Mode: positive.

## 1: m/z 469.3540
• 255.210 | 100 <C19H27+>
• 253.195 | 94 <C19H25+>
• 271.205 | 60
• 379.300 | 56 <C27H39O+ (H10O5 lost)>
• 397.310 | 55 <C27H41O2+ (H8O4 lost)>
• 293.226 | 43
• 98.984 | 40
• 311.236 | 39
• 143.107 | 29 <C8H15O2+>
• 281.226 | 26
• 115.075 | 26 <C6H11O2+>
• 159.117 | 23 <C12H15+>
• 283.241 | 22
• 109.101 | 22 <C8H13+>
• 81.070 | 22 <C6H9+>
• 415.321 | 21 <C27H43O3+ (3 H2O lost)>
• 145.101 | 21 <C11H13+>
• 71.049 | 20 <C4H7O+>
• 107.085 | 19 <C8H11+>
• 147.117 | 18 <C11H15+>
• 211.148 | 18 <C16H19+>
• 273.221 | 17
Result: C27H49O6+; most likely C27H48O6 as [M+H]+. No structure assigned. Likely class: Steroids and steroid derivatives. Estimated probability 0.91. Eluted at 4.3 min.

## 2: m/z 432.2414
• 146.027 | 100 <C5H8NO2S+>
• 293.211 | 65 <C18H29O3+>
• 228.105 | 48 <C11H18NO2S+>
• 414.230 | 27 <C21H36NO5S+ (H2O lost)>
• 392.316 | 26
• 100.021 | 23 <C4H6NS+>
• 89.060 | 16
• 357.279 | 14
• 81.070 | 12 <C6H9+>
• 119.085 | 11 <C9H11+>
• 244.136 | 11 <C12H22NO2S+>
• 133.086 | 11
• 95.085 | 11 <C7H11+>
• 83.086 | 10 <C6H11+>
• 432.237 | 10 <C21H38NO6S+ precursor>
• 109.101 | 10 <C8H13+>
• 107.085 | 9 <C8H11+>
• 396.221 | 8 <C21H34NO4S+ (2 H2O lost)>
• 125.096 | 7 <C8H13O+>
• 201.094 | 7 <C10H17O2S+>
• 126.091 | 7 <C7H12NO+>
• 414.338 | 7
Result: C21H38NO6S+; most likely C21H37NO6S as [M+H]+. No structure assigned. Estimated probability 0.90. Eluted at 4.3 min.

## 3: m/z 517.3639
• 84.081 | 100 <C5H10N+>
• 517.363 | 92 <C30H49N2O5+ precursor>
• 130.086 | 54 <C6H12NO2+>
• 89.060 | 21
• 147.114 | 20 <C6H15N2O2+>
• 129.102 | 14 <C6H13N2O+>
• 128.071 | 12
• 102.091 | 10
• 107.086 | 8 <C8H11+>
• 145.101 | 8 <C11H13+>
• 95.086 | 8 <C7H11+>
• 133.086 | 8
• 121.101 | 7 <C9H13+>
• 109.101 | 7 <C8H13+>
• 180.102 | 7 <C10H14NO2+>
• 93.070 | 6 <C7H9+>
• 83.086 | 6
• 144.080 | 6
• 325.251 | 6
• 81.070 | 5 <C6H9+>
• 119.086 | 5 <C9H11+>
• 224.129 | 5
Result: Level 3: related to the [M+H-H2O]+ ion of Lys-HDCA, CC(CCC(=O)NC(CCCCN)C(=O)O)C1CCC2C3CC(O)C4CC(O)CCC4(C)C3CCC12C, with +O -H2 (+13.9793 Da). Ion formula C30H49N2O5+. The scaffold is a hypothesis. Eluted at 4.4 min.

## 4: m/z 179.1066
• 105.034 | 100 <C7H5O+ (C4H10O lost)>
• 174.985 | 37
• 95.049 | 31 <C6H7O+ (C5H8O lost)>
• 56.965 | 15
• 96.081 | 15
• 124.076 | 10
• 179.106 | 9 <C11H15O2+ precursor>
• 173.049 | 9
• 137.096 | 7 <C9H13O+ (C2H2O lost)>
• 133.017 | 6
• 131.002 | 5
• 95.086 | 5 <C7H11+ (C4H4O2 lost)>
• 149.012 | 4
• 59.050 | 4
• 97.991 | 4
• 151.028 | 4
• 112.991 | 4
• 161.096 | 3
• 133.101 | 3
• 116.002 | 3
• 138.091 | 3
• 161.132 | 3
Result: C11H15O2+; most likely C11H14O2 as [M+H]+. No structure assigned. Estimated probability 0.96. Eluted at 4.3 min.
Possible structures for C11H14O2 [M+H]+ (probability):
Butyl benzoate, CCCCOC(=O)c1ccccc1 (0.18)
4-tert-Butylbenzoic acid, CC(C)(C)c1ccc(C(=O)O)cc1 (0.18)
Isobutyl benzoate, CC(C)COC(=O)c1ccccc1 (0.14)
something else (0.50)

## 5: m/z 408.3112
• 355.263 | 100 <C24H35O2+ (2 H2O + NH3 lost)>
• 95.086 | 55 <C7H11+>
• 81.070 | 53 <C6H9+>
• 107.086 | 50 <C8H11+>
• 390.306 | 46
• 343.263 | 43 <C23H35O2+ (CH7NO2 lost)>
• 133.101 | 43 <C10H13+>
• 109.101 | 40 <C8H13+>
• 147.117 | 32 <C11H15+>
• 105.070 | 31 <C8H9+>
• 408.313 | 31 <C24H42NO4+ precursor>
• 121.101 | 31 <C9H13+>
• 353.248 | 29
• 159.117 | 29 <C12H15+>
• 83.086 | 29 <C6H11+>
• 67.055 | 29 <C5H7+>
• 161.133 | 29 <C12H17+>
• 119.085 | 29 <C9H11+>
• 145.101 | 27 <C11H13+>
• 69.070 | 27 <C5H9+>
• 135.117 | 27 <C10H15+>
• 93.070 | 25 <C7H9+>
Result: The ion is C24H42NO4+. Likely class: Steroids and steroid derivatives. Estimated probability 1.00. Eluted at 4.3 min.

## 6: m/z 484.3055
• 484.306 | 100 <C29H42NO5+ precursor>
• 466.295 | 19 <C29H40NO4+ (H2O lost)>
• 448.285 | 12 <C29H38NO3+ (2 H2O lost)>
• 229.143 | 6 <C12H21O4+>
• 127.112 | 5 <C8H15O+>
• 109.101 | 3 <C8H13+>
• 467.298 | 2
• 430.274 | 2 <C29H36NO2+ (3 H2O lost)>
• 89.060 | 2
• 95.085 | 2 <C7H11+>
• 81.070 | 2 <C6H9+>
• 107.086 | 2 <C8H11+>
• 449.288 | 2
• 126.091 | 1 <C7H12NO+>
• 83.086 | 1 <C6H11+>
• 119.086 | 1 <C9H11+>
• 145.101 | 1 <C11H13+>
• 133.086 | 1
• 93.070 | 1 <C7H9+>
• 101.060 | 1 <C5H9O2+>
• 133.101 | 1 <C10H13+>
• 99.044 | 1 <C5H7O2+>
Result: Best ion formula, uncertain: C29H42NO5+. Estimated probability 0.78. Eluted at 4.2 min.

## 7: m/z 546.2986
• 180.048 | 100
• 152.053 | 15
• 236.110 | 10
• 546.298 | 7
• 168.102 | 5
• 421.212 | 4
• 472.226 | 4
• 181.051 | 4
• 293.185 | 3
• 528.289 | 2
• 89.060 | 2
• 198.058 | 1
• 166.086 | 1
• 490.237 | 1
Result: Not annotated. Eluted at 4.0 min.

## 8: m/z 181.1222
• 181.122 | 100 <C11H17O2+ precursor>
• 135.117 | 23 <C10H15+ (CH2O2 lost)>
• 163.112 | 19 <C11H15O+ (H2O lost)>
• 107.085 | 11 <C8H11+ (C3H6O2 lost)>
• 121.101 | 7 <C9H13+ (C2H4O2 lost)>
• 95.085 | 6 <C7H11+ (C4H6O2 lost)>
• 145.101 | 6 <C11H13+ (2 H2O lost)>
• 139.075 | 4 <C8H11O2+ (C3H6 lost)>
• 93.070 | 4 <C7H9+ (C4H8O2 lost)>
• 81.070 | 2 <C6H9+>
• 105.033 | 2
• 123.080 | 2 <C8H11O+ (C3H6O lost)>
• 125.060 | 2 <C7H9O2+ (C4H8 lost)>
• 96.081 | 2
• 119.085 | 1 <C9H11+ (C2H6O2 lost)>
• 153.127 | 1 <C10H17O+ (CO lost)>
• 124.076 | 1
• 79.054 | 1 <C6H7+>
• 109.101 | 1 <C8H13+ (C3H4O2 lost)>
• 136.120 | 1
• 164.116 | 1
• 121.065 | 1 <C8H9O+ (C3H8O lost)>
Result: C11H16O2, seen as [M+H]+. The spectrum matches Dihydroactinidiolide, CC1(C)CCCC2(C)OC(=O)C=C12 (MSI level 2). Belongs to Organoheterocyclic compounds / Benzofurans. Eluted at 4.3 min.

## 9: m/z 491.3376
• 191.143 | 100 <C13H19O+>
• 187.148 | 90 <C14H19+>
• 175.148 | 69 <C13H19+>
• 173.133 | 64 <C13H17+>
• 119.086 | 64 <C9H11+>
• 437.305 | 62 <C29H41O3+ (3 H2O lost)>
• 145.101 | 62 <C11H13+>
• 159.117 | 58 <C12H15+>
• 201.164 | 57 <C15H21+>
• 217.159 | 53 <C15H21O+>
• 121.101 | 50 <C9H13+>
• 107.086 | 50 <C8H11+>
• 161.133 | 48 <C12H17+>
• 133.101 | 47 <C10H13+>
• 263.164 | 44 <C16H23O3+>
• 163.148 | 44 <C12H19+>
• 102.055 | 44
• 95.086 | 44 <C7H11+>
• 180.102 | 40
• 109.101 | 37 <C8H13+>
• 147.117 | 36 <C11H15+>
• 81.070 | 36 <C6H9+>
Result: C29H47O6+; most likely C29H46O6 as [M+H]+. No structure assigned. Likely class: Prenol lipids. Estimated probability 0.95. Eluted at 4.1 min.

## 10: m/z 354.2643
• 294.242 | 100 <C18H32NO2+ (C2H4O2 lost)>
• 354.264 | 37 <C20H36NO4+ precursor>
• 276.232 | 25 <C18H30NO+ (C2H6O3 lost)>
• 277.215 | 23 <C18H29O2+ (C2H7NO2 lost)>
• 93.070 | 19 <C7H9+>
• 81.070 | 18 <C6H9+>
• 95.085 | 17 <C7H11+>
• 107.086 | 16 <C8H11+>
• 109.101 | 14 <C8H13+>
• 67.055 | 14 <C5H7+>
• 83.086 | 13 <C6H11+>
• 135.117 | 13 <C10H15+>
• 295.151 | 13
• 293.136 | 11
• 126.091 | 11 <C7H12NO+>
• 140.143 | 11 <C9H18N+>
• 133.101 | 10 <C10H13+>
• 336.253 | 10 <C20H34NO3+ (H2O lost)>
• 259.205 | 10 <C18H27O+ (C2H9NO3 lost)>
• 121.101 | 9 <C9H13+>
• 55.055 | 9 <C4H7+>
• 79.054 | 8 <C6H7+>
Result: The ion is C20H36NO4+. Estimated probability 1.00. Eluted at 4.3 min.

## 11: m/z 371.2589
• 371.258 | 100 <C24H35O3+ precursor>
• 353.248 | 51 <C24H33O2+ (H2O lost)>
• 89.060 | 36
• 145.101 | 19 <C11H13+>
• 107.086 | 19 <C8H11+>
• 101.060 | 18 <C5H9O2+>
• 133.085 | 18
• 159.117 | 18 <C12H15+>
• 157.101 | 12 <C12H13+>
• 147.117 | 11 <C11H15+>
• 95.085 | 11 <C7H11+>
• 133.100 | 11 <C10H13+>
• 335.237 | 10 <C24H31O+ (2 H2O lost)>
• 245.153 | 10 <C16H21O2+>
• 259.169 | 10 <C17H23O2+>
• 81.070 | 9 <C6H9+>
• 119.086 | 9 <C9H11+>
• 109.101 | 9 <C8H13+>
• 105.070 | 9 <C8H9+>
• 197.132 | 9 <C15H17+>
• 253.195 | 9 <C19H25+>
• 93.070 | 9 <C7H9+>
Result: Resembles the [M+H-2H2O]+ spectrum of cholic acid (CC(CCC(=O)O)C1CCC2C3C(O)CC4CC(O)CCC4(C)C3CC(O)C12C, m/z 373.2737); the precursor differs by -H2. That gives C24H35O3+. Treat the relationship as a lead only. Eluted at 4.3 min.

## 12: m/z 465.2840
• 85.065 | 100 <C5H9O+>
• 111.080 | 86 <C7H11O+>
• 429.263 | 33 <C26H37O5+ (2 H2O lost)>
• 389.233 | 32 <C23H33O5+ (C3H8O2 lost)>
• 99.080 | 32 <C6H11O+>
• 119.086 | 31 <C9H11+>
• 147.117 | 29 <C11H15+>
• 133.101 | 24 <C10H13+>
• 173.133 | 24 <C13H17+>
• 411.253 | 23 <C26H35O4+ (3 H2O lost)>
• 107.086 | 21 <C8H11+>
• 159.117 | 21 <C12H15+>
• 207.138 | 19 <C13H19O2+>
• 81.070 | 18 <C6H9+>
• 121.101 | 18 <C9H13+>
• 171.117 | 18 <C13H15+>
• 161.096 | 18 <C11H13O+>
• 189.127 | 17 <C13H17O+>
• 95.086 | 16 <C7H11+>
• 69.070 | 16 <C5H9+>
• 161.132 | 14 <C12H17+>
• 177.091 | 14 <C11H13O2+>
Result: The ion is C26H41O7+. Estimated probability 0.99. Eluted at 4.0 min.

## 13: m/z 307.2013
• 182.118 | 100 <C10H16NO2+>
• 122.096 | 35 <C8H12N+>
• 247.180 | 19 <C15H23N2O+ (C2H4O2 lost)>
• 164.107 | 11 <C10H14NO+>
• 126.091 | 8 <C7H12NO+>
• 307.199 | 8 <C17H27N2O3+ precursor>
• 83.086 | 6 <C6H11+>
• 183.121 | 5
• 55.055 | 3
• 81.070 | 2
• 289.188 | 2
• 95.086 | 2
• 248.183 | 2
• 105.070 | 2
• 180.102 | 2
• 101.060 | 2
• 107.086 | 2
• 109.101 | 1
• 175.075 | 1
• 69.070 | 1
• 73.065 | 1
• 93.070 | 1
Result: Best ion formula, uncertain: C17H27N2O3+. Estimated probability 0.51. Eluted at 4.1 min.

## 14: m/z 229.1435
• 147.117 | 100 <C11H15+ (CH6O4 lost)>
• 229.143 | 95 <C12H21O4+ precursor>
• 165.127 | 45 <C11H17O+ (CH2O2 + H2O lost)>
• 81.070 | 25 <C6H9+>
• 175.112 | 22 <C12H15O+ (3 H2O lost)>
• 123.117 | 22 <C9H15+>
• 105.070 | 16 <C8H9+>
• 119.086 | 16 <C9H11+>
• 157.101 | 16 <C12H13+ (H8O4 lost)>
• 121.101 | 14 <C9H13+>
• 91.054 | 11 <C7H7+>
• 107.085 | 8 <C8H11+>
• 193.122 | 8 <C12H17O2+ (2 H2O lost)>
• 97.065 | 7 <C6H9O+>
• 67.055 | 7 <C5H7+>
• 133.101 | 6 <C10H13+ (C2H8O4 lost)>
• 211.132 | 6
• 69.070 | 5 <C5H9+>
• 148.120 | 5
• 93.070 | 4 <C7H9+>
• 95.085 | 4 <C7H11+>
• 109.065 | 3 <C7H9O+>
Result: C12H20O4, seen as [M+H]+: FA 12:2;O2. (fatty acid). Eluted at 4.0 min.

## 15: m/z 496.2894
• 479.264 | 100 <C26H39O8+ (NH3 lost)>
• 247.169 | 79 <C16H23O2+>
• 99.044 | 76 <C5H7O2+>
• 89.060 | 59 <C4H9O2+>
• 425.232 | 59 <C26H33O5+ (H9NO3 lost)>
• 461.253 | 56 <C26H37O7+ (H2O + NH3 lost)>
• 198.965 | 50
• 407.222 | 47 <C26H31O4+ (H11NO4 lost)>
• 133.086 | 31 <C6H13O3+>
• 215.127 | 27 <C11H19O4+>
• 71.049 | 25 <C4H7O+>
• 325.069 | 24
• 73.029 | 21 <C3H5O2+>
• 205.122 | 20 <C13H17O2+>
• 229.159 | 18 <C16H21O+>
• 443.242 | 17 <C26H35O6+ (2 H2O + NH3 lost)>
• 379.227 | 16 <C25H31O3+>
• 369.059 | 15
• 242.955 | 15
• 69.070 | 12 <C5H9+>
• 87.044 | 12 <C4H7O2+>
• 80.055 | 11
Result: C26H42NO8+; most likely C26H38O8 as [M+NH4]+. No structure assigned. Estimated probability 0.97. Eluted at 4.0 min.

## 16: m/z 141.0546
• 109.028 | 100 <C6H5O2+ (CH4O lost)>
• 81.034 | 44 <C5H5O+ (C2H4O2 lost)>
• 113.060 | 25 <C6H9O2+ (CO lost)>
• 141.055 | 17 <C7H9O3+ precursor>
• 113.964 | 10
• 71.049 | 10 <C4H7O+ (C3H2O2 lost)>
• 53.039 | 8 <C4H5+ (C3H4O3 lost)>
• 111.044 | 6 <C6H7O2+ (CH2O lost)>
• 56.965 | 6
• 131.974 | 5
• 85.065 | 5 <C5H9O+ (C2O2 lost)>
• 55.018 | 4 <C3H3O+ (C4H6O2 lost)>
• 81.070 | 4
• 95.086 | 4
• 55.055 | 4 <C4H7+ (C3H2O3 lost)>
• 72.937 | 4
• 110.031 | 4
• 94.065 | 4
• 95.049 | 3
• 100.024 | 3
• 90.948 | 2
• 97.065 | 2
Result: The ion is C7H9O3+. Estimated probability 1.00. Eluted at 4.0 min.

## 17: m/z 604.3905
• 129.091 | 100 <C7H13O2+>
• 89.060 | 20 <C4H9O2+>
• 133.086 | 12 <C6H13O3+>
• 155.070 | 4 <C8H11O3+>
• 177.112 | 3
• 87.044 | 3
• 57.070 | 3
• 130.094 | 3
• 180.102 | 2
• 85.065 | 2
• 173.117 | 2
• 95.049 | 1
• 83.086 | 1
• 99.044 | 1
• 126.091 | 1
• 111.044 | 1
• 81.070 | 1
Result: C27H58NO13+; most likely C27H54O13 as [M+NH4]+. No structure assigned. Estimated probability 0.97. Eluted at 4.2 min.
Possible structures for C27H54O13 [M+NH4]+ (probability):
CCC(C)C(=O)OCCOCCOCCOCCOCCOCCOCCOCCOCCOCCOCCO (0.23)
CC(C)CC(=O)OCCOCCOCCOCCOCCOCCOCCOCCOCCOCCOCCO (in silico) (0.06)
CCCCC(=O)OCCOCCOCCOCCOCCOCCOCCOCCOCCOCCOCCO (in silico) (0.05)
something else (0.66)

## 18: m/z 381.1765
• 155.070 | 100 <C8H11O3+>
• 99.044 | 36 <C5H7O2+>
• 95.049 | 31 <C6H7O+>
• 125.060 | 17 <C7H9O2+>
• 141.055 | 15 <C7H9O3+>
• 85.029 | 15 <C4H5O2+>
• 75.044 | 11 <C3H7O2+>
• 127.075 | 10 <C7H11O2+>
• 109.029 | 9 <C6H5O2+>
• 81.034 | 7 <C5H5O+>
• 173.081 | 7 <C8H13O4+>
• 111.044 | 7 <C6H7O2+>
• 126.092 | 7
• 127.039 | 6 <C6H7O3+>
• 83.086 | 6 <C6H11+>
• 159.065 | 6 <C7H11O4+>
• 282.130 | 5
• 113.060 | 5 <C6H9O2+>
• 257.102 | 5
• 71.049 | 5 <C4H7O+>
• 97.065 | 5 <C6H9O+>
• 87.044 | 5 <C4H7O2+>
Result: The ion is C16H29O10+. Estimated probability 0.98. Eluted at 4.0 min.
Possible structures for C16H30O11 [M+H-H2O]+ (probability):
COCC1OC(OC2C(COC)OC(O)C(OC)C2O)C(OC)C(O)C1O (0.30)
COCC1OC(OC2C(COC)OC(O)C(O)C2OC)C(O)C(OC)C1O (0.12)
something else (0.58)

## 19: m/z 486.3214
• 486.322 | 100 <C29H44NO5+ precursor>
• 194.081 | 35 <C10H12NO3+>
• 150.091 | 14 <C9H12NO+>
• 275.175 | 9
• 69.070 | 8 <C5H9+>
• 143.107 | 6 <C8H15O2+>
• 89.060 | 6
• 168.102 | 5 <C9H14NO2+>
• 81.070 | 4 <C6H9+>
• 125.096 | 3 <C8H13O+>
• 253.195 | 3 <C19H25+>
• 111.117 | 3 <C8H15+>
• 83.086 | 3 <C6H11+>
• 95.085 | 3 <C7H11+>
• 108.081 | 3 <C7H10N+>
• 271.205 | 3 <C19H27O+>
• 123.080 | 3 <C8H11O+>
• 55.055 | 3 <C4H7+>
• 133.086 | 3
• 109.101 | 3 <C8H13+>
• 255.210 | 2 <C19H27+>
• 107.086 | 2 <C8H11+>
Result: Best ion formula, uncertain: C29H44NO5+. Estimated probability 0.60. Eluted at 4.1 min.

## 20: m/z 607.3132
• 317.149 | 100 <C17H21N2O4+>
• 301.154 | 17 <C17H21N2O3+>
• 180.102 | 11 <C10H14NO2+>
• 315.133 | 11 <C17H19N2O4+>
• 318.153 | 7
• 303.169 | 4 <C17H23N2O3+>
• 89.060 | 3
• 482.229 | 3
• 115.075 | 2
• 302.158 | 2
• 155.070 | 2
• 289.154 | 2
• 287.139 | 2
• 257.128 | 2
• 133.086 | 1
• 316.136 | 1
• 345.145 | 1
Result: C33H43N4O7+; most likely C33H42N4O7 as [M+H]+. No structure assigned. Likely class: Tetrapyrroles and derivatives. Estimated probability 0.99. Eluted at 4.1 min.
Possible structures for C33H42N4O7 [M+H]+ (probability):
C=CC1=C(C)C(Cc2[nH]c(Cc3[nH]c(C=C4NC(=O)C(C)C4CC)c(C)c3CCC(=O)O)c(CC(O)C(=O)O)c2C)NC1=O (0.08)
C=CC1=C(C)C(Cc2[nH]c(Cc3[nH]c(C=C4NC(=O)C(C)C4CCO)c(C)c3CCC(=O)O)c(CCC(=O)O)c2C)NC1=O (0.04)
C=CC1=C(C)C(Cc2[nH]c(Cc3[nH]c(C=C4NC(=O)C(C)C4C(C)O)c(C)c3CCC(=O)O)c(CCC(=O)O)c2C)NC1=O (0.04)
CC=C1C(=O)NC(Cc2[nH]c(Cc3[nH]c(C=C4NC(=O)C(C)C4CC)c(C)c3CCC(=O)O)c(CCC(=O)O)c2C)C1=CO (0.03)
something else (0.81)

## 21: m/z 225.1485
• 123.117 | 100 <C9H15+>
• 179.107 | 94 <C11H15O2+ (C2H6O lost)>
• 95.049 | 46 <C6H7O+>
• 137.096 | 40 <C9H13O+ (C4H8O2 lost)>
• 109.101 | 27 <C8H13+>
• 95.086 | 21 <C7H11+>
• 151.112 | 16 <C10H15O+ (C3H6O2 lost)>
• 184.969 | 15
• 81.070 | 14 <C6H9+>
• 69.070 | 11 <C5H9+>
• 107.085 | 9 <C8H11+>
• 133.101 | 8 <C10H13+ (C3H8O3 lost)>
• 56.965 | 7
• 93.070 | 7 <C7H9+>
• 67.055 | 7 <C5H7+>
• 161.096 | 7 <C11H13O+ (C2H8O2 lost)>
• 89.060 | 6
• 119.086 | 6 <C9H11+>
• 61.029 | 5 <C2H5O2+>
• 139.075 | 5 <C8H11O2+ (C5H10O lost)>
• 183.138 | 5 <C11H19O2+ (C2H2O lost)>
• 55.055 | 5 <C4H7+>
Result: The ion is C13H21O3+. Estimated probability 1.00. Eluted at 4.3 min.

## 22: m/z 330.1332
• 136.039 | 100 <C7H6NO2+>
• 133.065 | 40 <C9H9O+>
• 154.050 | 36 <C7H8NO3+>
• 177.091 | 8 <C11H13O2+>
• 108.044 | 3
• 230.154 | 3
• 137.043 | 2
• 107.049 | 2
• 69.070 | 2
• 149.096 | 2
• 105.070 | 2
• 55.055 | 2
• 109.101 | 2
• 83.086 | 1
• 312.123 | 1
• 191.034 | 1
• 81.070 | 1
• 299.055 | 1
• 126.091 | 1
• 159.081 | 1
• 134.068 | 1
• 95.085 | 1
Result: C18H20NO5+; most likely C18H19NO5 as [M+H]+. No structure assigned. Likely class: Benzene and substituted derivatives. Estimated probability 0.99. Eluted at 4.0 min.

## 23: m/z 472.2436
• 472.244 | 100 <C25H34N3O6+ precursor>
• 287.138 | 79 <C16H19N2O3+>
• 347.160 | 66 <C18H23N2O5+>
• 329.149 | 26 <C18H21N2O4+>
• 69.070 | 26 <C5H9+>
• 180.102 | 26 <C10H14NO2+>
• 269.128 | 20 <C16H17N2O2+>
• 126.091 | 19 <C7H12NO+>
• 83.086 | 17 <C6H11+>
• 412.223 | 17 <C23H30N3O4+ (C2H4O2 lost)>
• 330.132 | 15
• 129.091 | 12 <C7H13O2+>
• 111.117 | 10 <C8H15+>
• 55.055 | 9 <C4H7+>
• 302.138 | 8 <C17H20NO4+>
• 166.086 | 5 <C9H12NO2+>
• 241.134 | 5 <C15H17N2O+>
• 288.142 | 4
• 348.164 | 4
• 346.152 | 4
• 312.121 | 4
• 162.091 | 4 <C10H12NO+>
Result: C25H34N3O6+; most likely C25H33N3O6 as [M+H]+. No structure assigned. Likely class: Tetrapyrroles and derivatives. Estimated probability 0.91. Eluted at 4.1 min.

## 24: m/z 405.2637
• 193.086 | 100 <C11H13O3+>
• 351.232 | 81 <C24H31O2+ (3 H2O lost)>
• 369.243 | 62 <C24H33O3+ (2 H2O lost)>
• 387.254 | 58 <C24H35O4+ (H2O lost)>
• 131.086 | 47 <C10H11+>
• 333.221 | 44 <C24H29O+ (H8O4 lost)>
• 209.133 | 37 <C16H17+>
• 149.096 | 36 <C10H13O+>
• 180.102 | 32
• 107.086 | 31 <C8H11+>
• 126.091 | 24
• 109.101 | 24 <C8H13+>
• 81.070 | 24 <C6H9+>
• 95.086 | 23 <C7H11+>
• 194.090 | 23
• 105.070 | 23 <C8H9+>
• 157.101 | 20 <C12H13+>
• 93.070 | 19 <C7H9+>
• 227.144 | 19 <C16H19O+>
• 83.086 | 18 <C6H11+>
• 119.086 | 17 <C9H11+>
• 121.101 | 17 <C9H13+>
Result: The ion is C24H37O5+. Estimated probability 0.97. Eluted at 4.1 min.

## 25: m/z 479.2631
• 99.044 | 100 <C5H7O2+>
• 247.169 | 88 <C16H23O2+>
• 407.221 | 38 <C26H31O4+ (H8O4 lost)>
• 425.232 | 33 <C26H33O5+ (3 H2O lost)>
• 71.049 | 31 <C4H7O+>
• 461.254 | 23 <C26H37O7+ (H2O lost)>
• 205.122 | 22 <C13H17O2+>
• 229.159 | 21 <C16H21O+>
• 69.070 | 17 <C5H9+>
• 187.148 | 15 <C14H19+>
• 379.227 | 15 <C25H31O3+>
• 159.117 | 14 <C12H15+>
• 119.086 | 14 <C9H11+>
• 225.127 | 14 <C16H17O+>
• 183.117 | 14 <C14H15+>
• 207.138 | 14 <C13H19O2+>
• 133.101 | 13 <C10H13+>
• 187.112 | 13 <C13H15O+>
• 479.263 | 12 <C26H39O8+ precursor>
• 147.117 | 12 <C11H15+>
• 197.133 | 12 <C15H17+>
• 145.101 | 11 <C11H13+>
Result: The ion is C26H39O8+. Estimated probability 0.99. Eluted at 4.0 min.

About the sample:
Organism: Homo sapiens
Instrument: Q Exactive
Study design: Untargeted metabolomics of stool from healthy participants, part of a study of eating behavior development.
Material: stool
Method: C18 RP-UHPLC, Q Exactive, positive mode
Clinical group: healthy
Extract: ethanol-water (9:1)
Study: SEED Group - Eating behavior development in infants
Keywords: Metabolomics
Repository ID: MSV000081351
